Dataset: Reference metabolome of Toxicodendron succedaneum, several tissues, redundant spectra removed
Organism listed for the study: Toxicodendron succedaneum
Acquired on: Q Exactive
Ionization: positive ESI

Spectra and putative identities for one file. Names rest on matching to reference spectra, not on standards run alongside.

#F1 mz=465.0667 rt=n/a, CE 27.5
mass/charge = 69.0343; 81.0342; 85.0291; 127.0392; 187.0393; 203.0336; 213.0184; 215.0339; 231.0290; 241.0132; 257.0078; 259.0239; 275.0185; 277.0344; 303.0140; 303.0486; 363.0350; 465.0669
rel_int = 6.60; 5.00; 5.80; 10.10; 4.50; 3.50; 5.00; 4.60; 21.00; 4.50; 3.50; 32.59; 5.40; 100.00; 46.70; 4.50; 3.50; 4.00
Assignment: Ion formula C20H17O13+; adduct and structure open. Likely class: Tannins.
Peak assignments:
- m/z 69.0343 C4H5O+
- m/z 81.0342 C5H5O+
- m/z 85.0291 C4H5O2+
- m/z 127.0392 C6H7O3+
- m/z 187.0393 C11H7O3+
- m/z 215.0339 C12H7O4+
- m/z 231.0290 C12H7O5+
- m/z 259.0239 C13H7O6+
- m/z 275.0185 C13H7O7+
- m/z 277.0344 C13H9O7+
- m/z 465.0669 C20H17O13+ precursor

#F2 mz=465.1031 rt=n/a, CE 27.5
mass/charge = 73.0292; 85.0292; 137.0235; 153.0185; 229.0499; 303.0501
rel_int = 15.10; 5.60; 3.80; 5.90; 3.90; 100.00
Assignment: C21H20O12, seen as [M+H]+. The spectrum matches Hyperoside, O=c1c(OC2OC(CO)C(O)C(O)C2O)c(-c2ccc(O)c(O)c2)oc2cc(O)cc(O)c12 (MSI level 2). Alternative with the same formula: Isoquercitroside (O=c1c(OC2OC(C(O)CO)C(O)C2O)c(-c2ccc(O)c(O)c2)oc2cc(O)cc(O)c12). Belongs to Flavonoids.
Peak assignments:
- m/z 73.0292 C3H5O2+
- m/z 85.0292 C4H5O2+
- m/z 137.0235 C7H5O3+
- m/z 153.0185 C7H5O4+
- m/z 229.0499 C13H9O4+
- m/z 303.0501 C15H11O7+

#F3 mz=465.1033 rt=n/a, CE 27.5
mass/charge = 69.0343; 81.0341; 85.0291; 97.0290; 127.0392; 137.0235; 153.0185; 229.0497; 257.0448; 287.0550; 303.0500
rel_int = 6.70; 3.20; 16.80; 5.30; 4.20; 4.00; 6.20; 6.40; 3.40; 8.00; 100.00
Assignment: [M+H]+ of Hyperoside (C21H20O12); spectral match. O=c1c(OC2OC(CO)C(O)C(O)C2O)c(-c2ccc(O)c(O)c2)oc2cc(O)cc(O)c12 The isomer Isoquercitroside (O=c1c(OC2OC(C(O)CO)C(O)C2O)c(-c2ccc(O)c(O)c2)oc2cc(O)cc(O)c12) fits about as well. Class: Phenylpropanoids and polyketides > Flavonoids.
Peak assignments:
- m/z 69.0343 C4H5O+
- m/z 81.0341 C5H5O+
- m/z 85.0291 C4H5O2+
- m/z 97.0290 C5H5O2+
- m/z 127.0392 C6H7O3+
- m/z 137.0235 C7H5O3+
- m/z 153.0185 C7H5O4+
- m/z 229.0497 C13H9O4+
- m/z 257.0448 C14H9O5+
- m/z 303.0500 C15H11O7+

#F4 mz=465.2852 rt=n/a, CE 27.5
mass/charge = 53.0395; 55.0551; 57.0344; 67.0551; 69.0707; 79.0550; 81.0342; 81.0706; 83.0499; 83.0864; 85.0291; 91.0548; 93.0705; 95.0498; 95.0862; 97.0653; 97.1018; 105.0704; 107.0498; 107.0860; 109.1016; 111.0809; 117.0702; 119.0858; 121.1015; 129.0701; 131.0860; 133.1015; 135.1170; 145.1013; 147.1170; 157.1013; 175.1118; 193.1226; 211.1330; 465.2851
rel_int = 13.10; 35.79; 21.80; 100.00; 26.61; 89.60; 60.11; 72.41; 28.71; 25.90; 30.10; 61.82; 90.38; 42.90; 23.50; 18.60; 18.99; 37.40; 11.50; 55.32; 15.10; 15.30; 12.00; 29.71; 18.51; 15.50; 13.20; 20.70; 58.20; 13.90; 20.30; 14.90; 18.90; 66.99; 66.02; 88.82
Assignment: Ion formula C26H41O7+; adduct and structure open.
Peak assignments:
- m/z 53.0395 C4H5+
- m/z 55.0551 C4H7+
- m/z 57.0344 C3H5O+
- m/z 67.0551 C5H7+
- m/z 69.0707 C5H9+
- m/z 79.0550 C6H7+
- m/z 81.0342 C5H5O+
- m/z 81.0706 C6H9+
- m/z 83.0499 C5H7O+
- m/z 83.0864 C6H11+
- m/z 85.0291 C4H5O2+
- m/z 91.0548 C7H7+
- m/z 93.0705 C7H9+
- m/z 95.0498 C6H7O+
- m/z 95.0862 C7H11+
- m/z 97.0653 C6H9O+
- m/z 97.1018 C7H13+
- m/z 105.0704 C8H9+
- m/z 107.0498 C7H7O+
- m/z 107.0860 C8H11+
- m/z 109.1016 C8H13+
- m/z 111.0809 C7H11O+
- m/z 117.0702 C9H9+
- m/z 119.0858 C9H11+
- m/z 121.1015 C9H13+
- m/z 129.0701 C10H9+
- m/z 131.0860 C10H11+
- m/z 133.1015 C10H13+
- m/z 135.1170 C10H15+
- m/z 145.1013 C11H13+
- m/z 147.1170 C11H15+
- m/z 157.1013 C12H13+
- m/z 175.1118 C12H15O+
- m/z 193.1226 C12H17O2+
- m/z 211.1330 C12H19O3+
- m/z 465.2851 C26H41O7+ precursor

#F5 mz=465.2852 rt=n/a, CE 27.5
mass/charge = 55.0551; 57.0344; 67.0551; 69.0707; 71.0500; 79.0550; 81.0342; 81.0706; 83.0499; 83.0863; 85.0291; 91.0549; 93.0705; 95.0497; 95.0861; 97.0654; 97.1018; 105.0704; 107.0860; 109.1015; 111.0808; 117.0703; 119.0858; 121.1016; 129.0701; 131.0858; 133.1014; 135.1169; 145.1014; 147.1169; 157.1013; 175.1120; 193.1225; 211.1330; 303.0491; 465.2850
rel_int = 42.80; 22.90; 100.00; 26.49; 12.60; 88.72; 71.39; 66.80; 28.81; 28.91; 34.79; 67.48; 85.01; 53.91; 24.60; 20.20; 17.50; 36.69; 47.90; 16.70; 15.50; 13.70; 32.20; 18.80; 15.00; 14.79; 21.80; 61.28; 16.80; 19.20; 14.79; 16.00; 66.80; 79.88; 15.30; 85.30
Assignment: Ion formula C26H41O7+; adduct and structure open.
Peak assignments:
- m/z 55.0551 C4H7+
- m/z 57.0344 C3H5O+
- m/z 67.0551 C5H7+
- m/z 69.0707 C5H9+
- m/z 71.0500 C4H7O+
- m/z 79.0550 C6H7+
- m/z 81.0342 C5H5O+
- m/z 81.0706 C6H9+
- m/z 83.0499 C5H7O+
- m/z 83.0863 C6H11+
- m/z 85.0291 C4H5O2+
- m/z 91.0549 C7H7+
- m/z 93.0705 C7H9+
- m/z 95.0497 C6H7O+
- m/z 95.0861 C7H11+
- m/z 97.0654 C6H9O+
- m/z 97.1018 C7H13+
- m/z 105.0704 C8H9+
- m/z 107.0860 C8H11+
- m/z 109.1015 C8H13+
- m/z 111.0808 C7H11O+
- m/z 117.0703 C9H9+
- m/z 119.0858 C9H11+
- m/z 121.1016 C9H13+
- m/z 129.0701 C10H9+
- m/z 131.0858 C10H11+
- m/z 133.1014 C10H13+
- m/z 135.1169 C10H15+
- m/z 145.1014 C11H13+
- m/z 147.1169 C11H15+
- m/z 157.1013 C12H13+
- m/z 175.1120 C12H15O+
- m/z 193.1225 C12H17O2+
- m/z 211.1330 C12H19O3+
- m/z 465.2850 C26H41O7+ precursor

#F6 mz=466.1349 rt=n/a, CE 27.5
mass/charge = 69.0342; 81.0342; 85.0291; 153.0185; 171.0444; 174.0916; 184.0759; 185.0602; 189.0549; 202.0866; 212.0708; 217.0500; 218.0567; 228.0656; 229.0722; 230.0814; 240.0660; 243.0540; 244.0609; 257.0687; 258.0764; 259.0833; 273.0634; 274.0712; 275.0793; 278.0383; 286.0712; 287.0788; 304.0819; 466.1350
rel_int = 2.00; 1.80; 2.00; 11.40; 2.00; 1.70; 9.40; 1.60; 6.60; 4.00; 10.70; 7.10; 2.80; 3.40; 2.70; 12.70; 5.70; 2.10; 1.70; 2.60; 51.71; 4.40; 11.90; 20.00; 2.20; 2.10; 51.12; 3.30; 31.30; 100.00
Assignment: Precursor ion composition C21H24NO11+; no structure assigned.
Peak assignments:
- m/z 153.0185 C7H5O4+
- m/z 184.0759 C12H10NO+
- m/z 189.0549 C11H9O3+
- m/z 202.0866 C12H12NO2+
- m/z 212.0708 C13H10NO2+
- m/z 217.0500 C12H9O4+
- m/z 228.0656 C13H10NO3+
- m/z 230.0814 C13H12NO3+
- m/z 240.0660 C14H10NO3+
- m/z 258.0764 C14H12NO4+
- m/z 273.0634 C14H11NO5+•
- m/z 274.0712 C14H12NO5+
- m/z 286.0712 C15H12NO5+
- m/z 304.0819 C15H14NO6+
- m/z 466.1350 C21H24NO11+ precursor

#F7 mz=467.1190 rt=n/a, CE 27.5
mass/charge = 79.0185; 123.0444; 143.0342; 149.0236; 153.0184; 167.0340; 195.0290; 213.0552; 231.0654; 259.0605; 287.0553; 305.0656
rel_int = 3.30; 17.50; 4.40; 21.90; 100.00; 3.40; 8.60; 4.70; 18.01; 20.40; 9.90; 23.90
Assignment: [M+H]+ of C21H22O12: Taxifolin 7-glucoside, O=C1c2c(O)cc(OC3OC(CO)C(O)C(O)C3O)cc2OC(c2ccc(O)c(O)c2)C1O, or an isomer much like it. Likely class: Flavonoids.
Ranked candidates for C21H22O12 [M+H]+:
- Taxifolin 7-glucoside, O=C1c2c(O)cc(OC3OC(CO)C(O)C(O)C3O)cc2OC(c2ccc(O)c(O)c2)C1O (0.09)
- Taxifolin-3-glucoside, O=C1c2c(O)cc(O)cc2OC(c2ccc(O)c(O)c2)C1OC1OC(CO)C(O)C(O)C1O (0.05)
- O=C1c2c(O)cc(O)cc2OC(c2ccc(O)c(OC3OC(CO)C(O)C(O)C3O)c2)C1O (0.04)
- other (0.82)
Peak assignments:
- m/z 123.0444 C7H7O2+
- m/z 143.0342 C6H7O4+
- m/z 149.0236 C8H5O3+
- m/z 153.0184 C7H5O4+
- m/z 195.0290 C9H7O5+
- m/z 213.0552 C13H9O3+
- m/z 231.0654 C13H11O4+
- m/z 259.0605 C14H11O5+
- m/z 287.0553 C15H11O6+
- m/z 305.0656 C15H13O7+

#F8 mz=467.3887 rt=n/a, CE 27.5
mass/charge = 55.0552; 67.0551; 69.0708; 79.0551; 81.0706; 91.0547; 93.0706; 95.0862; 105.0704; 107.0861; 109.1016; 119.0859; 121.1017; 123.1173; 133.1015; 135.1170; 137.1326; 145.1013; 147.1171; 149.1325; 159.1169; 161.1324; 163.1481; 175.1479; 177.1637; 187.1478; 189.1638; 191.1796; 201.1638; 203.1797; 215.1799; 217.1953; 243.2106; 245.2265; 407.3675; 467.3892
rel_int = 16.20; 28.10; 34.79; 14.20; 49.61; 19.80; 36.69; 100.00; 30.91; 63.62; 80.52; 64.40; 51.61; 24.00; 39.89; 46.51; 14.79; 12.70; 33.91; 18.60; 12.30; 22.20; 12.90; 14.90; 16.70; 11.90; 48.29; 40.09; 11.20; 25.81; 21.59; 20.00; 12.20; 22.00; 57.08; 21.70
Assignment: Ion formula C32H51O2+; adduct and structure open. Likely class: Prenol lipids.
Peak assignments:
- m/z 55.0552 C4H7+
- m/z 67.0551 C5H7+
- m/z 69.0708 C5H9+
- m/z 79.0551 C6H7+
- m/z 81.0706 C6H9+
- m/z 91.0547 C7H7+
- m/z 93.0706 C7H9+
- m/z 95.0862 C7H11+
- m/z 105.0704 C8H9+
- m/z 107.0861 C8H11+
- m/z 109.1016 C8H13+
- m/z 119.0859 C9H11+
- m/z 121.1017 C9H13+
- m/z 123.1173 C9H15+
- m/z 133.1015 C10H13+
- m/z 135.1170 C10H15+
- m/z 137.1326 C10H17+
- m/z 145.1013 C11H13+
- m/z 147.1171 C11H15+
- m/z 149.1325 C11H17+
- m/z 159.1169 C12H15+
- m/z 161.1324 C12H17+
- m/z 163.1481 C12H19+
- m/z 175.1479 C13H19+
- m/z 177.1637 C13H21+
- m/z 187.1478 C14H19+
- m/z 189.1638 C14H21+
- m/z 191.1796 C14H23+
- m/z 201.1638 C15H21+
- m/z 203.1797 C15H23+
- m/z 215.1799 C16H23+
- m/z 217.1953 C16H25+
- m/z 243.2106 C18H27+
- m/z 245.2265 C18H29+
- m/z 407.3675 C30H47+ (C2H4O2 lost)
- m/z 467.3892 C32H51O2+ precursor

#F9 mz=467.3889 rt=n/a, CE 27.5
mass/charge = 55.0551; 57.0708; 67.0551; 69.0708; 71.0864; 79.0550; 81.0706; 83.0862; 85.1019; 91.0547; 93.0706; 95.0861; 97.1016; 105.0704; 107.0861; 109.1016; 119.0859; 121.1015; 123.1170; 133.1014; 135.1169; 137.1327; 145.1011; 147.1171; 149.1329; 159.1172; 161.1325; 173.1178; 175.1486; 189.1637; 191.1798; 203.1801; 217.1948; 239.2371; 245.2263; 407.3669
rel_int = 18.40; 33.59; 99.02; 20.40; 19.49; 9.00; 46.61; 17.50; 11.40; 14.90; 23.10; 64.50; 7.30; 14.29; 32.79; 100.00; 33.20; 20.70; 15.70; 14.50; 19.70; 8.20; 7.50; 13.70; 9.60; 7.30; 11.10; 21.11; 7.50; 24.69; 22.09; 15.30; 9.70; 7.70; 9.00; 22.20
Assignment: Ion formula C32H51O2+; adduct and structure open. Likely class: Prenol lipids.
Peak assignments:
- m/z 55.0551 C4H7+
- m/z 57.0708 C4H9+
- m/z 67.0551 C5H7+
- m/z 69.0708 C5H9+
- m/z 71.0864 C5H11+
- m/z 79.0550 C6H7+
- m/z 81.0706 C6H9+
- m/z 83.0862 C6H11+
- m/z 85.1019 C6H13+
- m/z 91.0547 C7H7+
- m/z 93.0706 C7H9+
- m/z 95.0861 C7H11+
- m/z 97.1016 C7H13+
- m/z 105.0704 C8H9+
- m/z 107.0861 C8H11+
- m/z 109.1016 C8H13+
- m/z 119.0859 C9H11+
- m/z 121.1015 C9H13+
- m/z 123.1170 C9H15+
- m/z 133.1014 C10H13+
- m/z 135.1169 C10H15+
- m/z 137.1327 C10H17+
- m/z 145.1011 C11H13+
- m/z 147.1171 C11H15+
- m/z 149.1329 C11H17+
- m/z 159.1172 C12H15+
- m/z 161.1325 C12H17+
- m/z 175.1486 C13H19+
- m/z 189.1637 C14H21+
- m/z 191.1798 C14H23+
- m/z 203.1801 C15H23+
- m/z 217.1948 C16H25+
- m/z 239.2371 C16H31O+
- m/z 245.2263 C18H29+
- m/z 407.3669 C30H47+ (C2H4O2 lost)

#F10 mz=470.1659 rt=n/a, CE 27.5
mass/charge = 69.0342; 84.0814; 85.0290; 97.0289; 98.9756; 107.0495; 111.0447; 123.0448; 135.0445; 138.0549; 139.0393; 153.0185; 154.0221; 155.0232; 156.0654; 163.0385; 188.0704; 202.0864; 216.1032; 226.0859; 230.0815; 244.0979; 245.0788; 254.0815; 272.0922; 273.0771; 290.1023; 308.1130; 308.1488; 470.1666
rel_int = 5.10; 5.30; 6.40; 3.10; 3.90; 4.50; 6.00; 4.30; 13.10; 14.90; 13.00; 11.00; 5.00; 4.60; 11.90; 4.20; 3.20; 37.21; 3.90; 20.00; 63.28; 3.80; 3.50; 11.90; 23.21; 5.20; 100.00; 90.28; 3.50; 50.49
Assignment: Ion formula C21H28NO11+; adduct and structure open.
Peak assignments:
- m/z 69.0342 C4H5O+
- m/z 84.0814 C5H10N+
- m/z 85.0290 C4H5O2+
- m/z 107.0495 C7H7O+
- m/z 111.0447 C6H7O2+
- m/z 123.0448 C7H7O2+
- m/z 135.0445 C8H7O2+
- m/z 138.0549 C7H8NO2+
- m/z 139.0393 C7H7O3+
- m/z 153.0185 C7H5O4+
- m/z 156.0654 C7H10NO3+
- m/z 163.0385 C9H7O3+
- m/z 202.0864 C12H12NO2+
- m/z 226.0859 C14H12NO2+
- m/z 230.0815 C13H12NO3+
- m/z 254.0815 C15H12NO3+
- m/z 272.0922 C15H14NO4+
- m/z 273.0771 C15H13O5+
- m/z 290.1023 C15H16NO5+
- m/z 308.1130 C15H18NO6+
- m/z 470.1666 C21H28NO11+ precursor

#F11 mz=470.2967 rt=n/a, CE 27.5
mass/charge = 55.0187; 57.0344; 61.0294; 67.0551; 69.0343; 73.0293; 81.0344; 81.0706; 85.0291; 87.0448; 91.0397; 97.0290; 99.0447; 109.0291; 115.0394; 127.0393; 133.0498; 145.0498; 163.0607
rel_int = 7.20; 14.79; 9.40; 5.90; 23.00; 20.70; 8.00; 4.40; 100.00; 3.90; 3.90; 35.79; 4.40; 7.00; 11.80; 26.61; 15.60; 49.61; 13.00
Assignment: Likely formula C21H40O10 ([M+NH4]+, ion C21H44NO10+). Likely class: Fatty Acyls.
Ranked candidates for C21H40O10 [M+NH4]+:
- CCCCCCCCCCOC1OC(COC2OCC(O)C(O)C2O)C(O)C(O)C1O (in silico) (0.15)
- other (0.85)
Peak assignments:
- m/z 55.0187 C3H3O+
- m/z 57.0344 C3H5O+
- m/z 61.0294 C2H5O2+
- m/z 67.0551 C5H7+
- m/z 69.0343 C4H5O+
- m/z 73.0293 C3H5O2+
- m/z 81.0344 C5H5O+
- m/z 81.0706 C6H9+
- m/z 85.0291 C4H5O2+
- m/z 97.0290 C5H5O2+
- m/z 99.0447 C5H7O2+
- m/z 109.0291 C6H5O2+
- m/z 115.0394 C5H7O3+
- m/z 127.0393 C6H7O3+
- m/z 133.0498 C5H9O4+
- m/z 145.0498 C6H9O4+
- m/z 163.0607 C6H11O5+

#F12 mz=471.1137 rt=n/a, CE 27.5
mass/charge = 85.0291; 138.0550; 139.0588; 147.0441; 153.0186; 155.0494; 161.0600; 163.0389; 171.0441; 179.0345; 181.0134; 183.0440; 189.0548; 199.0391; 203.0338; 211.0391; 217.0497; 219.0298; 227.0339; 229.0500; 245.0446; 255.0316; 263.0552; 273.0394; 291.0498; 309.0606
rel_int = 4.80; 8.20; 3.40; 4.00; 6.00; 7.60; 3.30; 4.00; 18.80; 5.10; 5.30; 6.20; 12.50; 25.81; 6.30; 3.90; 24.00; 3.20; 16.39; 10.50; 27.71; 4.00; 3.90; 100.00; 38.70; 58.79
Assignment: Ion formula C20H23O13+; adduct and structure open.
Peak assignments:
- m/z 85.0291 C4H5O2+
- m/z 147.0441 C9H7O2+
- m/z 153.0186 C7H5O4+
- m/z 155.0494 C11H7O+
- m/z 163.0389 C9H7O3+
- m/z 171.0441 C11H7O2+
- m/z 179.0345 C9H7O4+
- m/z 181.0134 C8H5O5+
- m/z 183.0440 C12H7O2+
- m/z 189.0548 C11H9O3+
- m/z 199.0391 C12H7O3+
- m/z 203.0338 C11H7O4+
- m/z 217.0497 C12H9O4+
- m/z 227.0339 C13H7O4+
- m/z 229.0500 C13H9O4+
- m/z 245.0446 C13H9O5+
- m/z 273.0394 C14H9O6+
- m/z 291.0498 C14H11O7+
- m/z 309.0606 C14H13O8+

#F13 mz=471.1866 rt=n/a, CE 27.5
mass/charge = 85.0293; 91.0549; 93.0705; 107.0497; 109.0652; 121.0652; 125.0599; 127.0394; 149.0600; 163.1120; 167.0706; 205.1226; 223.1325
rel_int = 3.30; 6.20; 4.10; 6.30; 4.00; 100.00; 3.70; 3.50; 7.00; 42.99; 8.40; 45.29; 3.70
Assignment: Ion formula probably C22H31O11+.
Peak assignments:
- m/z 91.0549 C7H7+
- m/z 93.0705 C7H9+
- m/z 107.0497 C7H7O+
- m/z 109.0652 C7H9O+
- m/z 121.0652 C8H9O+
- m/z 149.0600 C9H9O2+
- m/z 163.1120 C11H15O+
- m/z 167.0706 C9H11O3+
- m/z 205.1226 C13H17O2+

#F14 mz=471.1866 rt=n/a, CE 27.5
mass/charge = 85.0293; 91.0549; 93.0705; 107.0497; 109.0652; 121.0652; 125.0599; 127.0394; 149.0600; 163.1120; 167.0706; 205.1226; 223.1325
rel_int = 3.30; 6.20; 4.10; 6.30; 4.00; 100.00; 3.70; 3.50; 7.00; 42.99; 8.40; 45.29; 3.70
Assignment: Ion formula probably C22H31O11+.
Peak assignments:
- m/z 91.0549 C7H7+
- m/z 93.0705 C7H9+
- m/z 107.0497 C7H7O+
- m/z 109.0652 C7H9O+
- m/z 121.0652 C8H9O+
- m/z 149.0600 C9H9O2+
- m/z 163.1120 C11H15O+
- m/z 167.0706 C9H11O3+
- m/z 205.1226 C13H17O2+

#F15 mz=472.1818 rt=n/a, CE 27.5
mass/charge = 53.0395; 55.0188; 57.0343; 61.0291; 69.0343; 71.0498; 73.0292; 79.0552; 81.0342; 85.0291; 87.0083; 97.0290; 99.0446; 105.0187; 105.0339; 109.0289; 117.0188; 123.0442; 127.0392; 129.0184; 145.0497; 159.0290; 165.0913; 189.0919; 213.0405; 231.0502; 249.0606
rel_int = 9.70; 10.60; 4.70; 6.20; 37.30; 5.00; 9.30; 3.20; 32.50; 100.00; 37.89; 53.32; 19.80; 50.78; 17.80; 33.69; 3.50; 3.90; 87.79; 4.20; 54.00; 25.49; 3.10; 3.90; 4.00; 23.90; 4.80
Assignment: Likely formula C21H26O11 ([M+NH4]+, ion C21H30NO11+).
Peak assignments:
- m/z 53.0395 C4H5+
- m/z 55.0188 C3H3O+
- m/z 57.0343 C3H5O+
- m/z 61.0291 C2H5O2+
- m/z 69.0343 C4H5O+
- m/z 71.0498 C4H7O+
- m/z 73.0292 C3H5O2+
- m/z 81.0342 C5H5O+
- m/z 85.0291 C4H5O2+
- m/z 87.0083 C3H3O3+
- m/z 97.0290 C5H5O2+
- m/z 99.0446 C5H7O2+
- m/z 105.0187 C3H5O4+
- m/z 105.0339 C7H5O+
- m/z 109.0289 C6H5O2+
- m/z 127.0392 C6H7O3+
- m/z 129.0184 C5H5O4+
- m/z 145.0497 C6H9O4+
- m/z 159.0290 C6H7O5+
- m/z 213.0405 C9H9O6+
- m/z 231.0502 C9H11O7+
- m/z 249.0606 C9H13O8+

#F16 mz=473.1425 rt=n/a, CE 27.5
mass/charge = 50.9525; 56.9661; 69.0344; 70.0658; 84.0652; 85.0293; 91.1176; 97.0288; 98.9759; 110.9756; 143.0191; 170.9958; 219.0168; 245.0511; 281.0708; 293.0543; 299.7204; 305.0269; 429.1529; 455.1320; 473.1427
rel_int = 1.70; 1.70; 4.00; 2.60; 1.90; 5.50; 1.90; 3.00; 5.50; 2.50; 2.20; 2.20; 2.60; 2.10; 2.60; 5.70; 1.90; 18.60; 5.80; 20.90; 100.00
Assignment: Ion C18H21ClF3N8O2+; neutral C18H20ClF3N8O2, RDBE 11; structure open.
Peak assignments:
- m/z 69.0344 C4H5O+
- m/z 70.0658 C4H8N+
- m/z 85.0293 C4H5O2+
- m/z 97.0288 C5H5O2+
- m/z 170.9958 C6H4ClN2O2+
- m/z 305.0269 C8H5ClF3N8+
- m/z 429.1529 C17H21ClF3N8+ (CO2 lost)
- m/z 455.1320 C18H19ClF3N8O+ (H2O lost)
- m/z 473.1427 C18H21ClF3N8O2+ precursor

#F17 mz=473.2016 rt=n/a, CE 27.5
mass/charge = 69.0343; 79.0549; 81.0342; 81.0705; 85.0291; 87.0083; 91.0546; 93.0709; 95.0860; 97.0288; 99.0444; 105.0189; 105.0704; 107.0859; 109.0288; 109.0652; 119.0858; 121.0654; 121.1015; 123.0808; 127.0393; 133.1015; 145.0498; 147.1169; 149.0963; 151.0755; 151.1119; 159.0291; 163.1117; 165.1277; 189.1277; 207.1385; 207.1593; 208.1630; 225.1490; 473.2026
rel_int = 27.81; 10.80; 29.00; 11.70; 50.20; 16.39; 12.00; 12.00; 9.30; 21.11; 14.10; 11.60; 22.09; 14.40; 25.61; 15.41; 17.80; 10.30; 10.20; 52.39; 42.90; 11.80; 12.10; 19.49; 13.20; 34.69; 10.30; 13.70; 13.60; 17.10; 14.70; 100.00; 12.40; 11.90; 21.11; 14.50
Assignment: Ion formula C22H33O11+; adduct and structure open.
Peak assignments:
- m/z 69.0343 C4H5O+
- m/z 79.0549 C6H7+
- m/z 81.0342 C5H5O+
- m/z 81.0705 C6H9+
- m/z 85.0291 C4H5O2+
- m/z 87.0083 C3H3O3+
- m/z 91.0546 C7H7+
- m/z 93.0709 C7H9+
- m/z 95.0860 C7H11+
- m/z 97.0288 C5H5O2+
- m/z 99.0444 C5H7O2+
- m/z 105.0189 C3H5O4+
- m/z 105.0704 C8H9+
- m/z 107.0859 C8H11+
- m/z 109.0288 C6H5O2+
- m/z 109.0652 C7H9O+
- m/z 119.0858 C9H11+
- m/z 121.0654 C8H9O+
- m/z 121.1015 C9H13+
- m/z 123.0808 C8H11O+
- m/z 127.0393 C6H7O3+
- m/z 133.1015 C10H13+
- m/z 145.0498 C6H9O4+
- m/z 147.1169 C11H15+
- m/z 149.0963 C10H13O+
- m/z 151.0755 C9H11O2+
- m/z 151.1119 C10H15O+
- m/z 159.0291 C6H7O5+
- m/z 163.1117 C11H15O+
- m/z 165.1277 C11H17O+
- m/z 189.1277 C13H17O+
- m/z 207.1385 C13H19O2+
- m/z 207.1593 C10H23O4+
- m/z 225.1490 C13H21O3+
- m/z 473.2026 C22H33O11+ precursor

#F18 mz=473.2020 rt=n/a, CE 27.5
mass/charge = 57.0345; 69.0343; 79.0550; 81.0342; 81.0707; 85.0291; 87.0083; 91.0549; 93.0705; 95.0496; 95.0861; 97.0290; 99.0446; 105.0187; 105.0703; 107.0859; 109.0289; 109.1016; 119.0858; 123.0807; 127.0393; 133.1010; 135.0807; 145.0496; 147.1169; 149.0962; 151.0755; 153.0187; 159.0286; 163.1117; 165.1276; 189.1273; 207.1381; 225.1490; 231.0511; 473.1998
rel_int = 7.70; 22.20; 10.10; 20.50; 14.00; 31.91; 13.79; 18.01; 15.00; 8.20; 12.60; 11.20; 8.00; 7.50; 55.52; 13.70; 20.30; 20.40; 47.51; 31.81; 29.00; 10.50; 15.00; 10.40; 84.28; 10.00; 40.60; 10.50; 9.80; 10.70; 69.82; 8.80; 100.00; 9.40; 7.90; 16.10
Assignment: Ion formula C22H33O11+; adduct and structure open.
Peak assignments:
- m/z 57.0345 C3H5O+
- m/z 69.0343 C4H5O+
- m/z 79.0550 C6H7+
- m/z 81.0342 C5H5O+
- m/z 81.0707 C6H9+
- m/z 85.0291 C4H5O2+
- m/z 87.0083 C3H3O3+
- m/z 91.0549 C7H7+
- m/z 93.0705 C7H9+
- m/z 95.0496 C6H7O+
- m/z 95.0861 C7H11+
- m/z 97.0290 C5H5O2+
- m/z 99.0446 C5H7O2+
- m/z 105.0187 C3H5O4+
- m/z 105.0703 C8H9+
- m/z 107.0859 C8H11+
- m/z 109.0289 C6H5O2+
- m/z 109.1016 C8H13+
- m/z 119.0858 C9H11+
- m/z 123.0807 C8H11O+
- m/z 127.0393 C6H7O3+
- m/z 133.1010 C10H13+
- m/z 135.0807 C9H11O+
- m/z 145.0496 C6H9O4+
- m/z 147.1169 C11H15+
- m/z 149.0962 C10H13O+
- m/z 151.0755 C9H11O2+
- m/z 153.0187 C7H5O4+
- m/z 159.0286 C6H7O5+
- m/z 163.1117 C11H15O+
- m/z 165.1276 C11H17O+
- m/z 189.1273 C13H17O+
- m/z 207.1381 C13H19O2+
- m/z 225.1490 C13H21O3+
- m/z 231.0511 C9H11O7+
- m/z 473.1998 C22H33O11+ precursor
